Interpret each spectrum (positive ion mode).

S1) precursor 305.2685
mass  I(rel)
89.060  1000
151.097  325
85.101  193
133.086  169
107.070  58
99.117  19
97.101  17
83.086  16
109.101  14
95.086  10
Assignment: The ion is C17H37O4+. Class: Organooxygen compounds. RT 10.8 min.
Annotated peaks: 151.097 C6H15O4+ (loss of C11H22) | 107.070 C4H11O3+ (loss of C13H26O) | 85.101 C6H13+

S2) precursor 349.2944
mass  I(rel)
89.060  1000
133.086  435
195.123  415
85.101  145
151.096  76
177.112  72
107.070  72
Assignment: The ion is C19H41O5+. Class: Organooxygen compounds. RT 10.6 min.
Annotated peaks: 195.123 C8H19O5+ (loss of C11H22) | 151.096 C6H15O4+ (loss of C13H26O) | 107.070 C4H11O3+ | 85.101 C6H13+

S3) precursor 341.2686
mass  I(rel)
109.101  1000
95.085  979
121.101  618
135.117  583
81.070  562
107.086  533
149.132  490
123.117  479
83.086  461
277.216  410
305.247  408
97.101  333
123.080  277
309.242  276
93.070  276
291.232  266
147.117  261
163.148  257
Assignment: The ion is C20H37O4+. RT 10.5 min.
Annotated peaks: 309.242 C19H33O3+ (loss of CH4O) | 305.247 C20H33O2+ (loss of 2 H2O) | 291.232 C19H31O2+ (loss of CH6O2) | 277.216 C18H29O2+ (loss of C2H8O2) | 163.148 C12H19+ (loss of C8H18O4) | 149.132 C11H17+ (loss of C9H20O4) | 147.117 C11H15+ (loss of C9H22O4) | 135.117 C10H15+ | 109.101 C8H13+ | 107.086 C8H11+ | 97.101 C7H13+ | 95.085 C7H11+ | 93.070 C7H9+ | 83.086 C6H11+ | 81.070 C6H9+

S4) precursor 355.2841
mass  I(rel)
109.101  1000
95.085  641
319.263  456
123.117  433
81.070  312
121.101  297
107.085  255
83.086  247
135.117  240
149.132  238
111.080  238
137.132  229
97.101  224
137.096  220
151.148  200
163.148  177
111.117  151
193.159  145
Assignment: The ion is C21H39O4+. RT 10.5 min.
Annotated peaks: 319.263 C21H35O2+ (loss of 2 H2O) | 193.159 C13H21O+ (loss of C8H18O3) | 163.148 C12H19+ (loss of C9H20O4) | 151.148 C11H19+ | 149.132 C11H17+ | 137.132 C10H17+ | 135.117 C10H15+ | 111.117 C8H15+ | 111.080 C7H11O+ | 109.101 C8H13+ | 107.085 C8H11+ | 97.101 C7H13+ | 95.085 C7H11+ | 83.086 C6H11+ | 81.070 C6H9+

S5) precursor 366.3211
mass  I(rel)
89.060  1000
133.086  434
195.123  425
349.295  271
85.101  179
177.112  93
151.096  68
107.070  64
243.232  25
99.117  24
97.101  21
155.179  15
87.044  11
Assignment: Ion C19H44NO5+, likely [M+NH4]+ of C19H40O5; structure open. Class: Organooxygen compounds. RT 10.7 min.
Chance of each structure for C19H40O5 [M+NH4]+: 2-[2-[2-(2-undecoxyethoxy)ethoxy]ethoxy]ethanol, CCCCCCCCCCCOCCOCCOCCOCCO: 0.49 | other: 0.51
Annotated peaks: 349.295 C19H41O5+ (loss of NH3) | 195.123 C8H19O5+ (loss of C11H25N) | 151.096 C6H15O4+ | 107.070 C4H11O3+ | 85.101 C6H13+

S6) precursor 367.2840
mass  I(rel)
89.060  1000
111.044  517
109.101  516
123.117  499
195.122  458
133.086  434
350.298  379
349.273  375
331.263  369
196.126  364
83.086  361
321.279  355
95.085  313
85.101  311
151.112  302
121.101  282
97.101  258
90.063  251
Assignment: The ion is C22H39O4+. RT 10.6 min.
Annotated peaks: 349.273 C22H37O3+ (loss of H2O) | 331.263 C22H35O2+ (loss of 2 H2O) | 321.279 C21H37O2+ (loss of CH2O2) | 151.112 C10H15O+ | 111.044 C6H7O2+ | 109.101 C8H13+ | 97.101 C7H13+ | 95.085 C7H11+ | 85.101 C6H13+ | 83.086 C6H11+

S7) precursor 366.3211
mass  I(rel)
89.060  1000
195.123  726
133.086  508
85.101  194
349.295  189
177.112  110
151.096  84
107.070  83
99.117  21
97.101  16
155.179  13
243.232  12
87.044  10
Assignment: Ion C19H44NO5+, likely [M+NH4]+ of C19H40O5; structure open. Class: Organooxygen compounds. RT 10.6 min.
Chance of each structure for C19H40O5 [M+NH4]+: 2-[2-[2-(2-undecoxyethoxy)ethoxy]ethoxy]ethanol, CCCCCCCCCCCOCCOCCOCCOCCO: 0.49 | other: 0.51
Annotated peaks: 349.295 C19H41O5+ (loss of NH3) | 195.123 C8H19O5+ (loss of C11H25N) | 151.096 C6H15O4+ | 107.070 C4H11O3+ | 85.101 C6H13+

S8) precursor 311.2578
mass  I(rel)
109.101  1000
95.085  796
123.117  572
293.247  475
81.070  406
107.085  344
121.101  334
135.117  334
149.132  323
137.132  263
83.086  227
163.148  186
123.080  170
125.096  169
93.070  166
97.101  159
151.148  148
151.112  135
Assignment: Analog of FA 20:2; mass difference +1.9793, +O -CH2. So [M+H]+ of C19H34O3. The formula is firmer than the structure. RT 10.5 min.
Annotated peaks: 293.247 C19H33O2+ (loss of H2O) | 163.148 C12H19+ (loss of C7H16O3) | 151.148 C11H19+ (loss of C8H16O3) | 151.112 C10H15O+ (loss of C9H20O2) | 149.132 C11H17+ (loss of C8H18O3) | 137.132 C10H17+ (loss of C9H18O3) | 135.117 C10H15+ (loss of C9H20O3) | 125.096 C8H13O+ (loss of C11H22O2) | 109.101 C8H13+ | 107.085 C8H11+ | 97.101 C7H13+ | 95.085 C7H11+ | 93.070 C7H9+ | 83.086 C6H11+ | 81.070 C6H9+

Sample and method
Source given for the study: environmental samples
Instrument: Q Exactive
Study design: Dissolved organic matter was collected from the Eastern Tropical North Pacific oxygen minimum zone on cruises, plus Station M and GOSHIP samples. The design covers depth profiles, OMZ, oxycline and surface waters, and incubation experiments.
Extract: solid phase extraction (PPL), methanol
Material: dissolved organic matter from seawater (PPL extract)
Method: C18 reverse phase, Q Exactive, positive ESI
Dataset: Lab ETNP 2017 and 2018
